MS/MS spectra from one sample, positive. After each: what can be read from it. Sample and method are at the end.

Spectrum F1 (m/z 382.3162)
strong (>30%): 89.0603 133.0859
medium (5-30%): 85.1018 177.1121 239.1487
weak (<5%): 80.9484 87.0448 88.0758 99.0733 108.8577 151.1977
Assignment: Ion C19H44NO6+, likely [M+NH4]+ of C19H40O6; structure open. Likely class: Organooxygen compounds. Confidence 0.96. It comes off at 1.3 min.
Possible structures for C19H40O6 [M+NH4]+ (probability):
  3,6,9,12,15-Pentaoxatetracosan-1-ol, CCCCCCCCCOCCOCCOCCOCCOCCO, p=0.30
  CC(C)CCCCCCOCCOCCOCCOCCOCCO, p=0.05
  CCCCCC(C)CCOCCOCCOCCOCCOCCO, p=0.03
  something else, p=0.62
Peaks:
  m/z 177.1121 C8H17O4+
  m/z 133.0859 C6H13O3+
  m/z 89.0603 C4H9O2+
  m/z 87.0448 C4H7O2+
  m/z 85.1018 C6H13+

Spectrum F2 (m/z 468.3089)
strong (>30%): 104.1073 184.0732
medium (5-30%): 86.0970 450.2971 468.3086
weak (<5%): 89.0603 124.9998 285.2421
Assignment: lysophosphatidylcholine; LPC 14:0; C22H46NO7P; [M+H]+. It comes off at 0.7 min.
Peaks:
  m/z 468.3086 C22H47NO7P+ precursor
  m/z 184.0732 C5H15NO4P+
  m/z 124.9998 C2H6O4P+
  m/z 104.1073 C5H14NO+
  m/z 86.0970 C5H12N+

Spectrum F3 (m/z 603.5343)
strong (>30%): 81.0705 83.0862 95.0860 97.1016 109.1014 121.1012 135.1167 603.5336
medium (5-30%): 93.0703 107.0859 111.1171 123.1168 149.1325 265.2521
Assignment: Ion C39H71O4+, likely [M+H-H2O]+ of C39H72O5; structure open. Likely class: Glycerolipids. Confidence 0.96. It comes off at 0.7 min.
Peaks:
  m/z 603.5336 C39H71O4+ precursor
  m/z 149.1325 C11H17+
  m/z 135.1167 C10H15+
  m/z 123.1168 C9H15+
  m/z 121.1012 C9H13+
  m/z 111.1171 C8H15+
  m/z 109.1014 C8H13+
  m/z 107.0859 C8H11+
  m/z 97.1016 C7H13+
  m/z 95.0860 C7H11+
  m/z 93.0703 C7H9+
  m/z 83.0862 C6H11+
  m/z 81.0705 C6H9+

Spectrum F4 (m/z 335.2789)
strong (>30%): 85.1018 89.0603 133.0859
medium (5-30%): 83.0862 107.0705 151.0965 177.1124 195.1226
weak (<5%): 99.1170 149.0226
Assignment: Ion C18H39O5+, likely [M+H]+ of C18H38O5; structure open. Likely class: Organooxygen compounds. Confidence 0.99. It comes off at 0.8 min.
Possible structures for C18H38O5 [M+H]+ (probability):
  2-[2-[2-(2-decoxyethoxy)ethoxy]ethoxy]ethanol, CCCCCCCCCCOCCOCCOCCOCCO, p=0.30
  2-[2-[2-[2-(3-methylnonoxy)ethoxy]ethoxy]ethoxy]ethanol, CCCCCCC(C)CCOCCOCCOCCOCCO, p=0.07
  2-[2-[2-[2-(8-methylnonoxy)ethoxy]ethoxy]ethoxy]ethanol, CC(C)CCCCCCCOCCOCCOCCOCCO, p=0.06
  2-[2-[2-[2-(7-methylnonoxy)ethoxy]ethoxy]ethoxy]ethanol, CCC(C)CCCCCCOCCOCCOCCOCCO, p=0.03
  something else, p=0.54
Peaks:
  m/z 195.1226 C8H19O5+
  m/z 151.0965 C6H15O4+
  m/z 107.0705 C4H11O3+
  m/z 85.1018 C6H13+
  m/z 83.0862 C6H11+

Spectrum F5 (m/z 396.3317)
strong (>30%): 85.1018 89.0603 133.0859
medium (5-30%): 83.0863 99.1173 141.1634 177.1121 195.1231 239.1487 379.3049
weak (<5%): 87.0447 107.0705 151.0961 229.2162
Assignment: Ion C20H46NO6+, likely [M+NH4]+ of C20H42O6; structure open. Likely class: Organooxygen compounds. Confidence 0.97. It comes off at 0.7 min.
Possible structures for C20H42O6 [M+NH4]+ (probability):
  2-[2-[2-[2-(2-decoxyethoxy)ethoxy]ethoxy]ethoxy]ethanol, CCCCCCCCCCOCCOCCOCCOCCOCCO, p=0.52
  CCCCC(C)CCCCOCCOCCOCCOCCOCCO, p=0.06
  CCCCCCC(C)CCOCCOCCOCCOCCOCCO, p=0.05
  CC(C)CCCCCCCOCCOCCOCCOCCOCCO, p=0.04
  CCCCCC(C)CCCOCCOCCOCCOCCOCCO, p=0.04
  something else, p=0.29
Peaks:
  m/z 195.1231 C8H19O5+
  m/z 177.1121 C8H17O4+
  m/z 151.0961 C6H15O4+
  m/z 141.1634 C10H21+
  m/z 133.0859 C6H13O3+
  m/z 99.1173 C7H15+
  m/z 89.0603 C4H9O2+
  m/z 85.1018 C6H13+
  m/z 83.0863 C6H11+

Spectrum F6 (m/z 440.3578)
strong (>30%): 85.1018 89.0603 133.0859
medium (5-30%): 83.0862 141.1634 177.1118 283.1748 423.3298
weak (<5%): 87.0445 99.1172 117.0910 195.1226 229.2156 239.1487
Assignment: Ion C22H50NO7+, likely [M+NH4]+ of C22H46O7; structure open. Likely class: Organooxygen compounds. Confidence 0.99. It comes off at 0.7 min.
Possible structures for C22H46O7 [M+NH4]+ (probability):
  CCCCCCCCCCOCCOCCOCCOCCOCCOCCO, p=0.45
  CC(C)CCCCCCCOCCOCCOCCOCCOCCOCCO, p=0.06
  something else, p=0.49
Peaks:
  m/z 177.1118 C8H17O4+
  m/z 141.1634 C10H21+
  m/z 133.0859 C6H13O3+
  m/z 89.0603 C4H9O2+
  m/z 85.1018 C6H13+
  m/z 83.0862 C6H11+

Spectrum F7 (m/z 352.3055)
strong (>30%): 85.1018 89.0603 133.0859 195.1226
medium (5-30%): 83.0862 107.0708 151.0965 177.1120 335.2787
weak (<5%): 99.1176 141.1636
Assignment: Ion C18H42NO5+, likely [M+NH4]+ of C18H38O5; structure open. Likely class: Organooxygen compounds. Confidence 0.99. It comes off at 0.8 min.
Possible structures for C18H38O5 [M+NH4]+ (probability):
  2-[2-[2-(2-decoxyethoxy)ethoxy]ethoxy]ethanol, CCCCCCCCCCOCCOCCOCCOCCO, p=0.20
  2-[2-[2-[2-(8-methylnonoxy)ethoxy]ethoxy]ethoxy]ethanol, CC(C)CCCCCCCOCCOCCOCCOCCO, p=0.05
  something else, p=0.75
Peaks:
  m/z 195.1226 C8H19O5+
  m/z 151.0965 C6H15O4+
  m/z 107.0708 C4H11O3+
  m/z 85.1018 C6H13+
  m/z 83.0862 C6H11+

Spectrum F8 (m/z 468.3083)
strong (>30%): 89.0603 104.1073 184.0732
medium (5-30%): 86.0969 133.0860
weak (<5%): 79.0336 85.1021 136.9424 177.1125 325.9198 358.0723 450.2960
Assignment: lysophosphatidylcholine; LPC 14:0; C22H46NO7P; [M+H]+. It comes off at 1.5 min.
Peaks:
  m/z 184.0732 C5H15NO4P+
  m/z 133.0860 C6H13O3+
  m/z 104.1073 C5H14NO+
  m/z 89.0603 C4H9O2+
  m/z 86.0969 C5H12N+

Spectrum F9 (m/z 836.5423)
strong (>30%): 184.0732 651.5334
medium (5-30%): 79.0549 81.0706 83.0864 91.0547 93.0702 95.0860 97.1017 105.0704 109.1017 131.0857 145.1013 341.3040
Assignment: Fragments are those of a phosphatidylserine. Mass fits PS 40:6, C46H78NO10P, as [M+H]+. It comes off at 0.7 min.
Peaks:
  m/z 145.1013 C11H13+
  m/z 131.0857 C10H11+
  m/z 109.1017 C8H13+
  m/z 105.0704 C8H9+
  m/z 97.1017 C7H13+
  m/z 95.0860 C7H11+
  m/z 93.0702 C7H9+
  m/z 91.0547 C7H7+
  m/z 83.0864 C6H11+
  m/z 81.0706 C6H9+
  m/z 79.0549 C6H7+

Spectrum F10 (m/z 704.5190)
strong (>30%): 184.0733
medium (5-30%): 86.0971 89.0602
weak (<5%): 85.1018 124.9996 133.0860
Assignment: Ion C38H75NO8P+, likely [M+H]+ of C38H74NO8P; structure open. Likely class: Glycerophospholipids. Confidence 0.92. It comes off at 1.8 min.
Peaks:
  m/z 184.0733 C5H15NO4P+
  m/z 124.9996 C2H6O4P+
  m/z 86.0971 C5H12N+

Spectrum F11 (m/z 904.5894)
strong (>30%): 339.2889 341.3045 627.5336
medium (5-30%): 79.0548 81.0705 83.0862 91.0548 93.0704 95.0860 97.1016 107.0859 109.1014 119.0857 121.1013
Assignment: Lipid: PI 38:4 (C47H83O13P, [M+NH4]+). Sum composition; the individual chains are not resolved. It comes off at 0.7 min.
Peaks:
  m/z 121.1013 C9H13+
  m/z 119.0857 C9H11+
  m/z 109.1014 C8H13+
  m/z 107.0859 C8H11+
  m/z 97.1016 C7H13+
  m/z 95.0860 C7H11+
  m/z 93.0704 C7H9+
  m/z 91.0548 C7H7+
  m/z 83.0862 C6H11+
  m/z 81.0705 C6H9+
  m/z 79.0548 C6H7+

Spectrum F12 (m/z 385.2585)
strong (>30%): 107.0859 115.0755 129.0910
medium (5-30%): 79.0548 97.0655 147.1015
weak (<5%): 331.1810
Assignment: C21H37O6+ fits the precursor and fragments; [M+H]+ of C21H36O6. Structure not assigned. It comes off at 0.9 min.
Peaks:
  m/z 147.1015 C7H15O3+
  m/z 129.0910 C7H13O2+
  m/z 115.0755 C6H11O2+
  m/z 107.0859 C8H11+
  m/z 97.0655 C6H9O+
  m/z 79.0548 C6H7+

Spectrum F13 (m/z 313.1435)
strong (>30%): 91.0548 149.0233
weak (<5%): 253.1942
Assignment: Benzyl butyl phthalate, CCCCOC(=O)c1ccccc1C(=O)OCc1ccccc1 or a close isomer (C19H20O4, [M+H]+). Likely class: Benzene and substituted derivatives. Confidence 0.94. It comes off at 1.2 min.
Possible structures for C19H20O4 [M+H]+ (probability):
  Benzyl butyl phthalate, CCCCOC(=O)c1ccccc1C(=O)OCc1ccccc1, p=0.94
  something else, p=0.06
Peaks:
  m/z 149.0233 C8H5O3+
  m/z 91.0548 C7H7+

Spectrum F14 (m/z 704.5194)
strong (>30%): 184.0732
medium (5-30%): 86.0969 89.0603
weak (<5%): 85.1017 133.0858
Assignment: Level 3: PC 30:1 | C38H74NO8P | [M+H]+. Only the total of carbons and double bonds is known. It comes off at 1.3 min.
Peaks:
  m/z 184.0732 C5H15NO4P+
  m/z 86.0969 C5H12N+

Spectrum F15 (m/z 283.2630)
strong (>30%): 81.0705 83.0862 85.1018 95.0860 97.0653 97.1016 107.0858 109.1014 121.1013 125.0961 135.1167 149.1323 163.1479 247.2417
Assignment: Composition C18H35O2+; not identified further. Confidence 1.00. It comes off at 0.7 min.
Peaks:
  m/z 149.1323 C11H17+
  m/z 135.1167 C10H15+
  m/z 125.0961 C8H13O+
  m/z 121.1013 C9H13+
  m/z 109.1014 C8H13+
  m/z 107.0858 C8H11+
  m/z 97.1016 C7H13+
  m/z 97.0653 C6H9O+
  m/z 95.0860 C7H11+
  m/z 85.1018 C6H13+
  m/z 83.0862 C6H11+
  m/z 81.0705 C6H9+

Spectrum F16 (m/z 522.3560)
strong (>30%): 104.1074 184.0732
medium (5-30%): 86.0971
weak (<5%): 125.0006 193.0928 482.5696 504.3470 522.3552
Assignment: LPC 18:1, C26H52NO7P, [M+H]+; lysophosphatidylcholine by its class-specific fragments. It comes off at 1.3 min.
Peaks:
  m/z 522.3552 C26H53NO7P+ precursor
  m/z 184.0732 C5H15NO4P+
  m/z 104.1074 C5H14NO+
  m/z 86.0971 C5H12N+

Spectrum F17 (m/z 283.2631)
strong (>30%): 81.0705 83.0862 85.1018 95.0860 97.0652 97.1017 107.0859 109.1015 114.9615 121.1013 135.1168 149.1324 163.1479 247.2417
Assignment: Composition C18H35O2+; not identified further. Confidence 1.00. It comes off at 1.6 min.
Peaks:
  m/z 149.1324 C11H17+
  m/z 135.1168 C10H15+
  m/z 121.1013 C9H13+
  m/z 109.1015 C8H13+
  m/z 107.0859 C8H11+
  m/z 97.1017 C7H13+
  m/z 97.0652 C6H9O+
  m/z 95.0860 C7H11+
  m/z 85.1018 C6H13+
  m/z 83.0862 C6H11+
  m/z 81.0705 C6H9+

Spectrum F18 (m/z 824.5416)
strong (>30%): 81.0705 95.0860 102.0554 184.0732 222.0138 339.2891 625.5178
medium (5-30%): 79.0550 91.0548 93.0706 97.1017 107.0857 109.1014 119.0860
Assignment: Ion C45H79NO10P+, likely [M+H]+ of C45H78NO10P; structure open. Likely class: Glycerophospholipids. Confidence 0.93. It comes off at 0.7 min.
Possible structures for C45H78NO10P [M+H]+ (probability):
  CCCCCC=CCC=CCC=CCC=CCCCC(=O)OCC(COP(=O)(O)OCCNCC(=O)O)OC(=O)CCCCCCCC=CCCCCCCCC, p=0.12
  CCCCCC=CCC=CCC=CCC=CCCCC(=O)OC(COC(=O)CCCCCCCC=CCCCCCCCC)COP(=O)(O)OCCNCC(=O)O (in silico), p=0.09
  something else, p=0.79
Peaks:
  m/z 184.0732 C5H15NO4P+
  m/z 119.0860 C9H11+
  m/z 109.1014 C8H13+
  m/z 107.0857 C8H11+
  m/z 102.0554 C4H8NO2+
  m/z 97.1017 C7H13+
  m/z 95.0860 C7H11+
  m/z 93.0706 C7H9+
  m/z 91.0548 C7H7+
  m/z 81.0705 C6H9+
  m/z 79.0550 C6H7+

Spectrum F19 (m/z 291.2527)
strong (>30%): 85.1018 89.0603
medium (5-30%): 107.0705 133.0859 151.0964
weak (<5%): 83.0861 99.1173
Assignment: Ion C16H35O4+, likely [M+H]+ of C16H34O4; structure open. Likely class: Organooxygen compounds. Confidence 1.00. It comes off at 0.8 min.
Possible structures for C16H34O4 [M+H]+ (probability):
  2-[2-(2-decoxyethoxy)ethoxy]ethanol, CCCCCCCCCCOCCOCCOCCO, p=0.30
  2-[2-[2-(8-methylnonoxy)ethoxy]ethoxy]ethanol, CC(C)CCCCCCCOCCOCCOCCO, p=0.16
  2-[2-[2-(7-methylnonoxy)ethoxy]ethoxy]ethanol, CCC(C)CCCCCCOCCOCCOCCO, p=0.06
  2-[2-[2-(3-methylnonoxy)ethoxy]ethoxy]ethanol, CCCCCCC(C)CCOCCOCCOCCO, p=0.06
  something else, p=0.42
Peaks:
  m/z 151.0964 C6H15O4+
  m/z 107.0705 C4H11O3+
  m/z 85.1018 C6H13+

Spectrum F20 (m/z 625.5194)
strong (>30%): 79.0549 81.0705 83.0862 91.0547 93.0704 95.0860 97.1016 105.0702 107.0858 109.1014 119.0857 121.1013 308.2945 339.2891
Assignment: Ion C41H69O4+, likely [M+H-H2O]+ of C41H70O5; structure open. Likely class: Glycerolipids. Confidence 0.94. It comes off at 0.7 min.
Peaks:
  m/z 121.1013 C9H13+
  m/z 119.0857 C9H11+
  m/z 109.1014 C8H13+
  m/z 107.0858 C8H11+
  m/z 105.0702 C8H9+
  m/z 97.1016 C7H13+
  m/z 95.0860 C7H11+
  m/z 93.0704 C7H9+
  m/z 91.0547 C7H7+
  m/z 83.0862 C6H11+
  m/z 81.0705 C6H9+
  m/z 79.0549 C6H7+

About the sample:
Species: Homo sapiens
Instrument: Exactive (Thermo Scientific)
Extract: chloroform/methanol
Strain: HepG2
Treatment: untreated control
Material: hepatoma cells
Title: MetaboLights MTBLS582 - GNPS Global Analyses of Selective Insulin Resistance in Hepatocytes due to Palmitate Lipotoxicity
